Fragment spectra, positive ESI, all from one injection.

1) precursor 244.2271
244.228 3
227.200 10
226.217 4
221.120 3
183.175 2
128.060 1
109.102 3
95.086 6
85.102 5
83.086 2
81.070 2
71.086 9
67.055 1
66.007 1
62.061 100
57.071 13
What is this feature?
Level 2: N-lauroylethanolamine | C14H29NO2 | [M+H]+ | CCCCCCCCCCCC(=O)NCCO In shorthand, NAE 12:0. Chain, branch and double-bond positions are not determined. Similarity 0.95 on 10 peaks. RT = 9.4 min.
Fragment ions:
- 57.071 C4H9+ loss of C10H21NO2
- 62.061 C2H8NO+ loss of C12H22O
- 67.055 C5H7+ loss of C9H23NO2
- 71.086 C5H11+ loss of C9H19NO2
- 81.070 C6H9+ loss of C8H21NO2
- 95.086 C7H11+ loss of C7H19NO2
- 109.102 C8H13+ loss of C6H17NO2
- 183.175 C12H23O+ loss of C2H7NO
- 226.217 C14H28NO+ loss of H2O
- 227.200 C14H27O2+ loss of NH3
- 244.228 C14H30NO2+ (precursor)

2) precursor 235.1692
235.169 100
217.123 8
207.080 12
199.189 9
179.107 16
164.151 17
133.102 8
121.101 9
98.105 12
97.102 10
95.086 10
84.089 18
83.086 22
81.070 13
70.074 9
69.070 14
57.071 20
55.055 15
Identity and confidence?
Ion formula C15H23O2+; adduct and structure open. RT = 9.4 min.
Fragment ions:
- 55.055 C4H7+ loss of C11H16O2
- 57.071 C4H9+ loss of C11H14O2
- 69.070 C5H9+ loss of C10H14O2
- 81.070 C6H9+ loss of C9H14O2
- 83.086 C6H11+ loss of C9H12O2
- 95.086 C7H11+ loss of C8H12O2
- 97.102 C7H13+ loss of C8H10O2
- 121.101 C9H13+ loss of C6H10O2
- 133.102 C10H13+ loss of C5H10O2
- 179.107 C11H15O2+ loss of C4H8
- 235.169 C15H23O2+ (precursor)

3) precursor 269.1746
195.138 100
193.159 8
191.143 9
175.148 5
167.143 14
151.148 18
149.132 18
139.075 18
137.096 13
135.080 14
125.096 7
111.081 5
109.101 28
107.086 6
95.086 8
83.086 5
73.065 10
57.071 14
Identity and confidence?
Likely formula C15H24O4 ([M+H]+, ion C15H25O4+). RT = 9.4 min.
Fragment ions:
- 57.071 C4H9+
- 73.065 C4H9O+ loss of C11H16O3
- 83.086 C6H11+ loss of C9H14O4
- 95.086 C7H11+ loss of C8H14O4
- 107.086 C8H11+ loss of C7H14O4
- 109.101 C8H13+ loss of C7H12O4
- 111.081 C7H11O+ loss of C8H14O3
- 125.096 C8H13O+ loss of C7H12O3
- 135.080 C9H11O+ loss of C6H14O3
- 137.096 C9H13O+ loss of C6H12O3
- 139.075 C8H11O2+ loss of C7H14O2
- 149.132 C11H17+ loss of C4H8O4
- 151.148 C11H19+ loss of C4H6O4
- 167.143 C11H19O+ loss of C4H6O3
- 175.148 C13H19+ loss of C2H6O4
- 191.143 C13H19O+ loss of C2H6O3
- 193.159 C13H21O+ loss of C2H4O3
- 195.138 C12H19O2+ loss of C3H6O2

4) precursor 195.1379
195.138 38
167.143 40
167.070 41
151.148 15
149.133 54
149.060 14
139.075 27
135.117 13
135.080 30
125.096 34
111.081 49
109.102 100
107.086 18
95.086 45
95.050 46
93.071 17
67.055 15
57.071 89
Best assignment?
Ion formula C12H19O2+; adduct and structure open. RT = 9.4 min.
Fragment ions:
- 57.071 C4H9+ loss of C8H10O2
- 67.055 C5H7+ loss of C7H12O2
- 93.071 C7H9+ loss of C5H10O2
- 95.050 C6H7O+ loss of C6H12O
- 95.086 C7H11+ loss of C5H8O2
- 107.086 C8H11+ loss of C4H8O2
- 109.102 C8H13+ loss of C4H6O2
- 111.081 C7H11O+ loss of C5H8O
- 125.096 C8H13O+ loss of C4H6O
- 135.080 C9H11O+ loss of C3H8O
- 135.117 C10H15+ loss of C2H4O2
- 139.075 C8H11O2+ loss of C4H8
- 149.133 C11H17+ loss of CH2O2
- 151.148 C11H19+ loss of CO2
- 167.143 C11H19O+ loss of CO
- 195.138 C12H19O2+ (precursor)

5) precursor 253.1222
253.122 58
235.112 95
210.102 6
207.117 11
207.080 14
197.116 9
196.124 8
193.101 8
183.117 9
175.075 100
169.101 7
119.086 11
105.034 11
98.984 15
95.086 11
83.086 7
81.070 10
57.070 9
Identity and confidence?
Likely formula C17H16O2 ([M+H]+, ion C17H17O2+). RT = 9.4 min.
Fragment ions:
- 57.070 C4H9+ loss of C13H8O2
- 81.070 C6H9+ loss of C11H8O2
- 83.086 C6H11+ loss of C11H6O2
- 95.086 C7H11+ loss of C10H6O2
- 105.034 C7H5O+ loss of C10H12O
- 119.086 C9H11+ loss of C8H6O2
- 169.101 C13H13+ loss of C4H4O2
- 175.075 C11H11O2+ loss of C6H6
- 183.117 C14H15+ loss of C3H2O2
- 193.101 C15H13+ loss of C2H4O2
- 207.117 C16H15+ loss of CH2O2
- 235.112 C17H15O+ loss of H2O
- 253.122 C17H17O2+ (precursor)

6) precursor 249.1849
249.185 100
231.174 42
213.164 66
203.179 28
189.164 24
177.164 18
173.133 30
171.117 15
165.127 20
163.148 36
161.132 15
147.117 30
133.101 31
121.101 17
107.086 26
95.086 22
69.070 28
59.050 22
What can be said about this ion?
Ion formula C16H25O2+; adduct and structure open. RT = 9.4 min.
Fragment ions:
- 59.050 C3H7O+ loss of C13H18O
- 69.070 C5H9+ loss of C11H16O2
- 95.086 C7H11+ loss of C9H14O2
- 107.086 C8H11+ loss of C8H14O2
- 121.101 C9H13+ loss of C7H12O2
- 133.101 C10H13+ loss of C6H12O2
- 147.117 C11H15+ loss of C5H10O2
- 161.132 C12H17+ loss of C4H8O2
- 163.148 C12H19+ loss of C4H6O2
- 165.127 C11H17O+ loss of C5H8O
- 171.117 C13H15+ loss of C3H10O2
- 173.133 C13H17+ loss of C3H8O2
- 177.164 C13H21+ loss of C3H4O2
- 189.164 C14H21+ loss of C2H4O2
- 203.179 C15H23+ loss of CH2O2
- 213.164 C16H21+ loss of 2 H2O
- 231.174 C16H23O+ loss of H2O
- 249.185 C16H25O2+ (precursor)

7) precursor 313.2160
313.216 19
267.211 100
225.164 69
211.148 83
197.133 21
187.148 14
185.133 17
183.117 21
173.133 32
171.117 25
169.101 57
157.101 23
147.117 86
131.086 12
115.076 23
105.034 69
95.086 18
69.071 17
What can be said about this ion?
Ion formula C21H29O2+; adduct and structure open. RT = 9.5 min.
Fragment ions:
- 69.071 C5H9+
- 95.086 C7H11+
- 105.034 C7H5O+
- 115.076 C6H11O2+ loss of C15H18
- 131.086 C10H11+ loss of C11H18O2
- 147.117 C11H15+ loss of C10H14O2
- 157.101 C12H13+ loss of C9H16O2
- 169.101 C13H13+ loss of C8H16O2
- 171.117 C13H15+ loss of C8H14O2
- 173.133 C13H17+ loss of C8H12O2
- 183.117 C14H15+ loss of C7H14O2
- 185.133 C14H17+ loss of C7H12O2
- 187.148 C14H19+ loss of C7H10O2
- 197.133 C15H17+ loss of C6H12O2
- 211.148 C16H19+ loss of C5H10O2
- 225.164 C17H21+ loss of C4H8O2
- 267.211 C20H27+ loss of CH2O2
- 313.216 C21H29O2+ (precursor)

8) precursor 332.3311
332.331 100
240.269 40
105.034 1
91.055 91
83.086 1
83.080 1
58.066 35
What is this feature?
Benzyl-dimethyl-tetradecylammonium, CCCCCCCCCCCCCC[N+](C)(C)Cc1ccccc1 or a close isomer (C23H42N, [M]+). Likely class: Benzene and substituted derivatives. RT = 9.5 min.
Chance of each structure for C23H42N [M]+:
- 0.97 Benzyl-dimethyl-tetradecylammonium, CCCCCCCCCCCCCC[N+](C)(C)Cc1ccccc1
- 0.03 other
Fragment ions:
- 58.066 C3H8N+
- 91.055 C7H7+
- 240.269 C16H34N+ loss of C7H8
- 332.331 C23H42N+ (precursor)

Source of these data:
Source given for the study: environmental samples
Acquired on: Q Exactive HF
Preparation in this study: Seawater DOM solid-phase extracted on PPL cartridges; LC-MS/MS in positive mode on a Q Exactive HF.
Extract: PPL solid-phase extraction
Method: LC-MS/MS positive mode, Q Exactive HF
Setting: ocean cast 43
Material: seawater dissolved organic matter
Title: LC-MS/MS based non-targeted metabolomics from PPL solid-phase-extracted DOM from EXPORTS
Keywords: DOM, LC-MS/MS
